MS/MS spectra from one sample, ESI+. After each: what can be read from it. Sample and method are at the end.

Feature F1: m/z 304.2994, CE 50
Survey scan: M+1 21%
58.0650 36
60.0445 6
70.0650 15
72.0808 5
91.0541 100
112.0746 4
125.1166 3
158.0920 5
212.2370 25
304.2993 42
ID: Ion formula C21H38N+; adduct and structure open. Class: Benzene and substituted derivatives. Confidence 1.00. Retention time: 597 s.
Assigned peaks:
m/z 58.0650 C3H8N+
m/z 70.0650 C4H8N+
m/z 72.0808 C4H10N+
m/z 91.0541 C7H7+
m/z 212.2370 C14H30N+
m/z 304.2993 C21H38N+ (precursor)

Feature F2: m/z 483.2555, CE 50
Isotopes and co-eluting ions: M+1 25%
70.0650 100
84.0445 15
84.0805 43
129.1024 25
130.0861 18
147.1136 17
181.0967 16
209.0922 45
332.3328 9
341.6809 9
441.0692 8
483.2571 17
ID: Likely formula C21H34N6O7 ([M+H]+, ion C21H35N6O7+). Class: Polypeptides. Confidence 0.96. Retention time: 601 s.
Assigned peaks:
m/z 70.0650 C4H8N+
m/z 84.0445 C4H6NO+
m/z 84.0805 C5H10N+
m/z 129.1024 C6H13N2O+
m/z 130.0861 C6H12NO2+
m/z 147.1136 C6H15N2O2+
m/z 181.0967 C9H13N2O2+
m/z 209.0922 C10H13N2O3+
m/z 483.2571 C21H35N6O7+ (precursor)
Candidates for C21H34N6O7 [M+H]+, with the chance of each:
CC(NC(=O)CNC(=O)C1CCCN1C(=O)C1CCC(=O)N1)C(=O)NC(CCCCN)C(=O)O (in silico), p=21%
none of these, p=79%

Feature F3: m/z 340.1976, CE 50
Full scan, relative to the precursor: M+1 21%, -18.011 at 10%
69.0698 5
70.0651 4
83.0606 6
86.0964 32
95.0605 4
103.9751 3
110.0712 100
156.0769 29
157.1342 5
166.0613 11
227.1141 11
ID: Likely formula C15H25N5O4 ([M+H]+, ion C15H26N5O4+). Class: Polypeptides. Confidence 0.98. Retention time: 599 s.
Assigned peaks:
m/z 69.0698 C5H9+
m/z 70.0651 C4H8N+
m/z 83.0606 C4H7N2+
m/z 86.0964 C5H12N+
m/z 110.0712 C5H8N3+
m/z 156.0769 C6H10N3O2+
m/z 157.1342 C8H17N2O+
m/z 166.0613 C7H8N3O2+
m/z 227.1141 C9H15N4O3+
Candidates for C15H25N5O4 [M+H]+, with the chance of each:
CCC(C)C(NC(=O)C(C)N)C(=O)NC(Cc1cnc[nH]1)C(=O)O, p=46%
CC(C)CC(NC(=O)C(C)N)C(=O)NC(Cc1cnc[nH]1)C(=O)O, p=5%
none of these, p=49%

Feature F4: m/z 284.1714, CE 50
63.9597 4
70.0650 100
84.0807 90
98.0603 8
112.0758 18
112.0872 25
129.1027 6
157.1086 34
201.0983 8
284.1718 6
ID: Ion formula C12H22N5O3+; adduct and structure open. Class: Carboxylic acids and derivatives. Confidence 0.99. Retention time: 598 s.
Assigned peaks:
m/z 70.0650 C4H8N+
m/z 84.0807 C5H10N+
m/z 98.0603 C5H8NO+
m/z 112.0758 C6H10NO+
m/z 112.0872 C5H10N3+
m/z 129.1027 C6H13N2O+
m/z 157.1086 C6H13N4O+
m/z 201.0983 C7H13N4O3+
m/z 284.1718 C12H22N5O3+ (precursor)

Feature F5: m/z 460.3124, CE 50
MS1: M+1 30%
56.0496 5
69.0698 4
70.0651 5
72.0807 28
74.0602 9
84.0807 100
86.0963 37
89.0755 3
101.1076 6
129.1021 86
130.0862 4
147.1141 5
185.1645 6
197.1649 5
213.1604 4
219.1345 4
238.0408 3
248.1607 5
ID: Ion formula C21H42N5O6+; adduct and structure open. Confidence 0.98. Retention time: 601 s.
Assigned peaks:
m/z 56.0496 C3H6N+
m/z 69.0698 C5H9+
m/z 70.0651 C4H8N+
m/z 72.0807 C4H10N+
m/z 74.0602 C3H8NO+
m/z 84.0807 C5H10N+
m/z 86.0963 C5H12N+
m/z 101.1076 C5H13N2+
m/z 129.1021 C6H13N2O+
m/z 130.0862 C6H12NO2+
m/z 185.1645 C10H21N2O+
m/z 197.1649 C11H21N2O+
m/z 219.1345 C9H19N2O4+
m/z 248.1607 C10H22N3O4+

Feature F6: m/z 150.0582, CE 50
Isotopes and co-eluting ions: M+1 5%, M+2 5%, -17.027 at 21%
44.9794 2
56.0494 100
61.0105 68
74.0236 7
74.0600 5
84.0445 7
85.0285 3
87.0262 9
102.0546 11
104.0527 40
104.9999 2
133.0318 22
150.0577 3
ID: [M+H]+ of Methionine (C5H11NO2S); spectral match. CSCCC(N)C(=O)O. (Organic acids and derivatives > Carboxylic acids and derivatives). Retention time: 599 s.
Assigned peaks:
m/z 56.0494 C3H6N+
m/z 61.0105 C2H5S+
m/z 74.0236 C2H4NO2+
m/z 74.0600 C3H8NO+
m/z 84.0445 C4H6NO+
m/z 85.0285 C4H5O2+
m/z 87.0262 C4H7S+
m/z 102.0546 C4H8NO2+
m/z 104.0527 C4H10NS+
m/z 104.9999 C3H5O2S+
m/z 133.0318 C5H9O2S+
m/z 150.0577 C5H12NO2S+ (precursor)

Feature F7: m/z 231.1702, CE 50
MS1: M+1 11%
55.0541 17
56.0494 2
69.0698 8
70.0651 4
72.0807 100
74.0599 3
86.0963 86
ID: Likely formula C11H22N2O3 ([M+H]+, ion C11H23N2O3+). Class: Carboxylic acids and derivatives. Confidence 0.98. Retention time: 599 s.
Assigned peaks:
m/z 55.0541 C4H7+
m/z 69.0698 C5H9+
m/z 72.0807 C4H10N+
m/z 86.0963 C5H12N+

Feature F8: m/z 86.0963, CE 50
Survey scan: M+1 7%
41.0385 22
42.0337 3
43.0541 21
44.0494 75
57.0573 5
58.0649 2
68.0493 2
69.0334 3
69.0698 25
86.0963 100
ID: Ion formula C5H12N+; adduct and structure open. May be an in-source fragment. Confidence 1.00. Retention time: 599 s.
Assigned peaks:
m/z 41.0385 C3H5+
m/z 42.0337 C2H4N+
m/z 43.0541 C3H7+
m/z 44.0494 C2H6N+
m/z 69.0698 C5H9+
m/z 86.0963 C5H12N+ (precursor)

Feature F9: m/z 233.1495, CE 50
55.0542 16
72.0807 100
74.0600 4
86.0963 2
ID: Likely formula C10H20N2O4 ([M+H]+, ion C10H21N2O4+). Class: Carboxylic acids and derivatives. Confidence 0.99. Retention time: 601 s.
Assigned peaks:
m/z 55.0542 C4H7+
m/z 72.0807 C4H10N+

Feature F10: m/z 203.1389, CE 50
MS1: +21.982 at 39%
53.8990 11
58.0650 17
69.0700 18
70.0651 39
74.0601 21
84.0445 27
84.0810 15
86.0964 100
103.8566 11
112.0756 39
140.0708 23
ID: Ion formula C9H19N2O3+; adduct and structure open. Class: Carboxylic acids and derivatives. Confidence 1.00. Retention time: 599 s.
Assigned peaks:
m/z 58.0650 C3H8N+
m/z 69.0700 C5H9+
m/z 70.0651 C4H8N+
m/z 74.0601 C3H8NO+
m/z 84.0445 C4H6NO+
m/z 84.0810 C5H10N+
m/z 86.0964 C5H12N+
m/z 112.0756 C6H10NO+
m/z 140.0708 C7H10NO2+

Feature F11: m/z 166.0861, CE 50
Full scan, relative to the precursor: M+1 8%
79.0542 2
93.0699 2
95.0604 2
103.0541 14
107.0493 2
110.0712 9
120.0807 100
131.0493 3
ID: Likely formula C9H11NO2 ([M+H]+, ion C9H12NO2+). Class: Carboxylic acids and derivatives. Confidence 1.00. Retention time: 598 s.
Assigned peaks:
m/z 103.0541 C8H7+
m/z 120.0807 C8H10N+
Candidates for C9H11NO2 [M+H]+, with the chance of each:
Phenylalanine, NC(Cc1ccccc1)C(=O)O, p=37%
none of these, p=63%

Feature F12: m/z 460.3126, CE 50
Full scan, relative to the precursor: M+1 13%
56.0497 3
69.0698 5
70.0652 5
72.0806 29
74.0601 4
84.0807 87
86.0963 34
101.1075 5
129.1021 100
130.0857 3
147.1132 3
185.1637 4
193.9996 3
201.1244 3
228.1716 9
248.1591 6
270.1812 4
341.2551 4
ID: Likely formula C21H41N5O6 ([M+H]+, ion C21H42N5O6+). Confidence 0.91. Retention time: 597 s.
Assigned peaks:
m/z 69.0698 C5H9+
m/z 70.0652 C4H8N+
m/z 72.0806 C4H10N+
m/z 74.0601 C3H8NO+
m/z 84.0807 C5H10N+
m/z 86.0963 C5H12N+
m/z 101.1075 C5H13N2+
m/z 129.1021 C6H13N2O+
m/z 270.1812 C13H24N3O3+
m/z 341.2551 C17H33N4O3+
Candidates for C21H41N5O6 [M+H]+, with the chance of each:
CC(C)CC(NC(=O)C(NC(=O)C(N)CCCCN)C(C)C)C(=O)NC(C(=O)O)C(C)O (in silico), p=8%
CCC(C)C(NC(=O)C(NC(=O)C(N)CCCCN)C(C)C)C(=O)NC(C(=O)O)C(C)O (in silico), p=3%
none of these, p=89%

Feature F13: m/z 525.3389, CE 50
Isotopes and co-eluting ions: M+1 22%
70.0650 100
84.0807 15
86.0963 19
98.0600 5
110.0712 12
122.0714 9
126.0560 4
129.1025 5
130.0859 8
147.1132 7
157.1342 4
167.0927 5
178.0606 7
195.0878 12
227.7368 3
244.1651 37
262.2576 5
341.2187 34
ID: Likely formula C25H44N6O6 ([M+H]+, ion C25H45N6O6+). Class: Polypeptides. Confidence 0.98. Retention time: 599 s.
Assigned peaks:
m/z 70.0650 C4H8N+
m/z 84.0807 C5H10N+
m/z 86.0963 C5H12N+
m/z 98.0600 C5H8NO+
m/z 110.0712 C5H8N3+
m/z 122.0714 C6H8N3+
m/z 129.1025 C6H13N2O+
m/z 130.0859 C6H12NO2+
m/z 147.1132 C6H15N2O2+
m/z 157.1342 C8H17N2O+
m/z 167.0927 C7H11N4O+
m/z 178.0606 C8H8N3O2+
m/z 195.0878 C8H11N4O2+
m/z 244.1651 C11H22N3O3+
m/z 341.2187 C16H29N4O4+
Candidates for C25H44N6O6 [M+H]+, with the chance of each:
CCC(C)C(NC(=O)C(C)N)C(=O)N1CCCC1C(=O)N1CCCC1C(=O)NC(CCCCN)C(=O)O (in silico), p=15%
CC(C)CC(NC(=O)C(C)N)C(=O)N1CCCC1C(=O)N1CCCC1C(=O)NC(CCCCN)C(=O)O (in silico), p=9%
none of these, p=76%

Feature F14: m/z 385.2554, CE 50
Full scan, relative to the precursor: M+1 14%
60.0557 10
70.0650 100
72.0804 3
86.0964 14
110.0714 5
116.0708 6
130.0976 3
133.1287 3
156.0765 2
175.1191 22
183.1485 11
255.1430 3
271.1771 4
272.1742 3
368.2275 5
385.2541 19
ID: Likely formula C17H32N6O4 ([M+H]+, ion C17H33N6O4+). Class: Polypeptides. Confidence 0.99. Retention time: 599 s.
Assigned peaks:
m/z 70.0650 C4H8N+
m/z 86.0964 C5H12N+
m/z 110.0714 C5H8N3+
m/z 116.0708 C5H10NO2+
m/z 175.1191 C6H15N4O2+
m/z 183.1485 C10H19N2O+
m/z 385.2541 C17H33N6O4+ (precursor)
Candidates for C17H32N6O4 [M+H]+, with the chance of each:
prolylisoleucylarginine, CCC(C)C(NC(=O)C1CCCN1)C(=O)NC(CCCN=C(N)N)C(=O)O, p=34%
Pro-Leu-Arg, CC(C)CC(NC(=O)C1CCCN1)C(=O)NC(CCCN=C(N)N)C(=O)O, p=5%
none of these, p=61%

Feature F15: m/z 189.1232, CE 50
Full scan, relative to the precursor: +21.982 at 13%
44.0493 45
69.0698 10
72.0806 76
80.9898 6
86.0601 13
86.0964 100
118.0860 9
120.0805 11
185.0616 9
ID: Ion formula C8H17N2O3+; adduct and structure open. Class: Carboxylic acids and derivatives. May be an in-source fragment. Confidence 1.00. Retention time: 600 s.
Assigned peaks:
m/z 44.0493 C2H6N+
m/z 69.0698 C5H9+
m/z 72.0806 C4H10N+
m/z 86.0601 C4H8NO+
m/z 86.0964 C5H12N+
m/z 118.0860 C5H12NO2+

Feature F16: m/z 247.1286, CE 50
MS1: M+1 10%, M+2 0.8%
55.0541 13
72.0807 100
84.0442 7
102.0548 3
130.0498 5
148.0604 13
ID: Level 2: Val-Glu | C10H18N2O5 | [M+H]+ | CC(C)C(N)C(=O)NC(CCC(=O)O)C(=O)O. Class: Organic acids and derivatives > Carboxylic acids and derivatives. Retention time: 601 s.
Assigned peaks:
m/z 55.0541 C4H7+
m/z 72.0807 C4H10N+ valine immonium
m/z 84.0442 C4H6NO+
m/z 102.0548 C4H8NO2+
m/z 130.0498 C5H8NO3+
m/z 148.0604 C5H10NO4+ from *NC(CCC(=O)O)C(=O)O

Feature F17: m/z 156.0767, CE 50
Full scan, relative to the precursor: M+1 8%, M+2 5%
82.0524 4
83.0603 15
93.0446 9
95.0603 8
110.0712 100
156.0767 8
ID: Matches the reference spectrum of histidine. Formula C6H9N3O2, ion [M+H]+, structure NC(Cc1cnc[nH]1)C(=O)O. (Carboxylic acids and derivatives). Retention time: 599 s.
Assigned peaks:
m/z 83.0603 C4H7N2+ from *Cc1cnc[nH]1
m/z 93.0446 C5H5N2+
m/z 95.0603 C5H7N2+
m/z 110.0712 C5H8N3+ histidine immonium
m/z 156.0767 C6H10N3O2+ (precursor)

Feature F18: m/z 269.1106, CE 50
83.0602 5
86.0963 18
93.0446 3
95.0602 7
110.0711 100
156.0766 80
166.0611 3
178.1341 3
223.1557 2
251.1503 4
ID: Likely formula C10H18N2O5 ([M+Na]+, ion C10H18N2NaO5+). Class: Carboxylic acids and derivatives. Another ion of the same compound would help confirm this. Confidence 0.93. Retention time: 598 s.
Assigned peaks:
m/z 83.0602 C4H7N2+
m/z 86.0963 C5H12N+
m/z 95.0602 C5H7N2+

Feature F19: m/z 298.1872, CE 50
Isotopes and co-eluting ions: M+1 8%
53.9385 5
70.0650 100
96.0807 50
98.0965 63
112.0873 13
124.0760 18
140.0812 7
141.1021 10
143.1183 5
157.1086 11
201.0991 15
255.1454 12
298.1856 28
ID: Ion formula C13H24N5O3+; adduct and structure open. Class: Carboxylic acids and derivatives. Confidence 0.97. Retention time: 597 s.
Assigned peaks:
m/z 70.0650 C4H8N+
m/z 96.0807 C6H10N+
m/z 98.0965 C6H12N+
m/z 112.0873 C5H10N3+
m/z 124.0760 C7H10NO+
m/z 140.0812 C6H10N3O+
m/z 141.1021 C7H13N2O+
m/z 143.1183 C7H15N2O+
m/z 157.1086 C6H13N4O+
m/z 255.1454 C11H19N4O3+
m/z 298.1856 C13H24N5O3+ (precursor)

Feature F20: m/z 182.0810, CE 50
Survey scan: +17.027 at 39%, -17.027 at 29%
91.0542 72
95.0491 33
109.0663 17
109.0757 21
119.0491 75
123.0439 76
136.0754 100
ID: [M+H]+ of Tyrosine (C9H11NO3); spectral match. NC(Cc1ccc(O)cc1)C(=O)O. Compound class: Organic acids and derivatives > Carboxylic acids and derivatives. Retention time: 599 s.
Assigned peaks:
m/z 91.0542 C7H7+ benzyl/tropylium
m/z 95.0491 C6H7O+ from *c1ccc(O)cc1
m/z 119.0491 C8H7O+
m/z 123.0439 C7H7O2+
m/z 136.0754 C8H10NO+ tyrosine immonium

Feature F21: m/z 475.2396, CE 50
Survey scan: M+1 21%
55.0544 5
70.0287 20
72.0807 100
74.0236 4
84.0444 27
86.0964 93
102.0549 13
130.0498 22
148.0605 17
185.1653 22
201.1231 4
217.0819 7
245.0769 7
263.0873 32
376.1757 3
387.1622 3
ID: Likely formula C20H34N4O9 ([M+H]+, ion C20H35N4O9+). Class: Polypeptides. Confidence 1.00. Retention time: 598 s.
Assigned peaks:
m/z 55.0544 C4H7+
m/z 70.0287 C3H4NO+
m/z 72.0807 C4H10N+
m/z 84.0444 C4H6NO+
m/z 86.0964 C5H12N+
m/z 102.0549 C4H8NO2+
m/z 130.0498 C5H8NO3+
m/z 148.0605 C5H10NO4+
m/z 185.1653 C10H21N2O+
m/z 217.0819 C8H13N2O5+
m/z 245.0769 C9H13N2O6+
m/z 263.0873 C9H15N2O7+

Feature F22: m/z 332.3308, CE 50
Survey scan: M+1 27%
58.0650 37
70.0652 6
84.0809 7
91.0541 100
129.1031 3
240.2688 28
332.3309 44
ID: Ion formula C23H42N+; adduct and structure open. Class: Benzene and substituted derivatives. Confidence 1.00. Retention time: 598 s.
Assigned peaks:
m/z 58.0650 C3H8N+
m/z 70.0652 C4H8N+
m/z 84.0809 C5H10N+
m/z 91.0541 C7H7+
m/z 240.2688 C16H34N+
m/z 332.3309 C23H42N+ (precursor)

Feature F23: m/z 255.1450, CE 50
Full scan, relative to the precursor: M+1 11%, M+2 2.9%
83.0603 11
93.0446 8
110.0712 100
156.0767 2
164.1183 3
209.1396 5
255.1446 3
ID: Formula C11H18N4O3, ion [M+H]+. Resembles histidyl-dl-valine (CC(C)C(NC(=O)C(N)Cc1cnc[nH]1)C(=O)O) but not peak for peak; possibly an isomer. (Carboxylic acids and derivatives). Retention time: 601 s.
Assigned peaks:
m/z 83.0603 C4H7N2+
m/z 93.0446 C5H5N2+
m/z 110.0712 C5H8N3+
m/z 156.0767 C6H10N3O2+
m/z 164.1183 C9H14N3+
m/z 209.1396 C10H17N4O+
m/z 255.1446 C11H19N4O3+ (precursor)

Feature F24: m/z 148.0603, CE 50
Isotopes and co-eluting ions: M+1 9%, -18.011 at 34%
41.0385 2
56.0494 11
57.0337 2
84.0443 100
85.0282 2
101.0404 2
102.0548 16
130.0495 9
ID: [M+H]+ of glutamic acid (C5H9NO4); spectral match. NC(CCC(=O)O)C(=O)O. (Organic acids and derivatives / Carboxylic acids and derivatives) Possibly an in-source product of F21. Retention time: 598 s.
Assigned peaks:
m/z 56.0494 C3H6N+
m/z 84.0443 C4H6NO+
m/z 85.0282 C4H5O2+
m/z 102.0548 C4H8NO2+
m/z 130.0495 C5H8NO3+

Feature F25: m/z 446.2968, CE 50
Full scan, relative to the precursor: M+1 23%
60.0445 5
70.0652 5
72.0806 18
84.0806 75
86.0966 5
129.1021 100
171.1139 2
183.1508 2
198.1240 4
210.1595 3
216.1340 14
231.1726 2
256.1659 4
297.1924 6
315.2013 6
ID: Likely formula C20H39N5O6 ([M+H]+, ion C20H40N5O6+). Confidence 0.99. Retention time: 600 s.
Assigned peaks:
m/z 60.0445 C2H6NO+
m/z 70.0652 C4H8N+
m/z 72.0806 C4H10N+
m/z 84.0806 C5H10N+
m/z 86.0966 C5H12N+
m/z 129.1021 C6H13N2O+
m/z 216.1340 C9H18N3O3+
m/z 256.1659 C12H22N3O3+
m/z 297.1924 C14H25N4O3+

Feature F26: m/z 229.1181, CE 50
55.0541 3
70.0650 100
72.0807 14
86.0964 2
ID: Likely formula C10H16N2O4 ([M+H]+, ion C10H17N2O4+). Class: Carboxylic acids and derivatives. Confidence 0.94. Retention time: 600 s.
Assigned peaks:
m/z 70.0650 C4H8N+
m/z 72.0807 C4H10N+

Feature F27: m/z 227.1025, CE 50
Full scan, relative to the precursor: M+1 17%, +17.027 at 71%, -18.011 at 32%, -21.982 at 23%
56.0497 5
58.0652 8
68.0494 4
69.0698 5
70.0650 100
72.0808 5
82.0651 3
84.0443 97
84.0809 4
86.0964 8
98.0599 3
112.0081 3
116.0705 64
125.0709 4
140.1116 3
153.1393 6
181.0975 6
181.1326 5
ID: [M+H]+ of PyroGlu-Pro (C10H14N2O4); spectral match. O=C(O)C1CCCN1C(=O)C1CCC(=O)N1. Belongs to Organic acids and derivatives > Carboxylic acids and derivatives. Retention time: 601 s.
Assigned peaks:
m/z 56.0497 C3H6N+
m/z 70.0650 C4H8N+ pyrrolinium (proline/pyrrolidine immonium)
m/z 84.0443 C4H6NO+ from *C1CCC(=O)N1
m/z 84.0809 C5H10N+
m/z 116.0705 C5H10NO2+
m/z 125.0709 C6H9N2O+
m/z 181.0975 C9H13N2O2+

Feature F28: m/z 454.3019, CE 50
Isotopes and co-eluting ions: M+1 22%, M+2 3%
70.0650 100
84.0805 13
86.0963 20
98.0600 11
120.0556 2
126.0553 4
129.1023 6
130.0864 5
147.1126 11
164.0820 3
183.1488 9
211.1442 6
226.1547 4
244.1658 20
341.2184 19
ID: Likely formula C22H39N5O5 ([M+H]+, ion C22H40N5O5+). Class: Polypeptides. Confidence 1.00. Retention time: 601 s.
Assigned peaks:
m/z 70.0650 C4H8N+
m/z 84.0805 C5H10N+
m/z 86.0963 C5H12N+
m/z 98.0600 C5H8NO+
m/z 126.0553 C6H8NO2+
m/z 129.1023 C6H13N2O+
m/z 130.0864 C6H12NO2+
m/z 147.1126 C6H15N2O2+
m/z 183.1488 C10H19N2O+
m/z 211.1442 C11H19N2O2+
m/z 244.1658 C11H22N3O3+
m/z 341.2184 C16H29N4O4+
Candidates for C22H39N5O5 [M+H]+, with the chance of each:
CCC(C)C(N)C(=O)N1CCCC1C(=O)N1CCCC1C(=O)NC(CCCCN)C(=O)O (in silico), p=20%
none of these, p=80%

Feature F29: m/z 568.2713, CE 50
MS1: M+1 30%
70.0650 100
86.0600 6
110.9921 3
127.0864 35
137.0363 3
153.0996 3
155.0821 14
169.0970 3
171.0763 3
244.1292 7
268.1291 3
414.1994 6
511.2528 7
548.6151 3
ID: Likely formula C24H37N7O9 ([M+H]+, ion C24H38N7O9+). Class: Polypeptides. Confidence 1.00. Retention time: 600 s.
Assigned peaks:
m/z 70.0650 C4H8N+
m/z 86.0600 C4H8NO+
m/z 127.0864 C6H11N2O+
m/z 155.0821 C7H11N2O2+
m/z 244.1292 C10H18N3O4+
Candidates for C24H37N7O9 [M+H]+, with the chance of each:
CC(NC(=O)C1CCCN1C(=O)CNC(=O)C1CC(O)CN1C(=O)C1CCCN1C(=O)CN)C(=O)NCC(=O)O (in silico), p=18%
none of these, p=82%

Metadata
Instrument: Thermo Orbitrap Exploris 240
Run type: pooled QC
This injection: material: Bacterial cells
Dataset: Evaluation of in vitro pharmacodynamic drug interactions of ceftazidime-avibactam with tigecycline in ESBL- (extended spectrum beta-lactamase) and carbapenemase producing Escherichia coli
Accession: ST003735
